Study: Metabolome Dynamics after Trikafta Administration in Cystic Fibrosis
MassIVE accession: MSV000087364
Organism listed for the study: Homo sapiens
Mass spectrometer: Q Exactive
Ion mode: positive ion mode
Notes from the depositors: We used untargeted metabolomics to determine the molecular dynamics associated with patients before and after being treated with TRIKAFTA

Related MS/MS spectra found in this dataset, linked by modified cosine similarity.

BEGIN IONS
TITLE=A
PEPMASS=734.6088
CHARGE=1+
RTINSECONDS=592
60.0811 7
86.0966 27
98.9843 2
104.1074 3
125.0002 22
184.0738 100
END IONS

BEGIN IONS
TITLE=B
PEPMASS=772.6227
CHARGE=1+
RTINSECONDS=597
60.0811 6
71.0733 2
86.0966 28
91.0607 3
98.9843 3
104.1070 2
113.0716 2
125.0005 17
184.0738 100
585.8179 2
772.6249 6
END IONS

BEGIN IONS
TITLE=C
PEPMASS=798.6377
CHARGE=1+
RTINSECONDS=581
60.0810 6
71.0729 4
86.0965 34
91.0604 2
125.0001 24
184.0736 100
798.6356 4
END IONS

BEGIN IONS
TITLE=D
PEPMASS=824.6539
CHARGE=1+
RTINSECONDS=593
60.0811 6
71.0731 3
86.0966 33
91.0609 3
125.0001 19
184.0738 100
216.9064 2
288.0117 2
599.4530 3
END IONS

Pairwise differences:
C = A +C5H4 (64.0289)
B = A +C3H2 (38.0139)
D = A +C7H6 (90.0450)

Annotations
A: Lipid: PC O-33:0 (C41H84NO7P, [M+H]+). Only the total of carbons and double bonds is known.
C: [M+H]+ of PC O-38:3, C46H88NO7P. Confidence 0.98.
B: ether phosphatidylcholine; PC O-36:2; C44H86NO7P; [M+H]+. Sum composition; the individual chains are not resolved.
D: ether phosphatidylcholine; PC O-40:4; C48H90NO7P; [M+H]+. Only the total of carbons and double bonds is known.
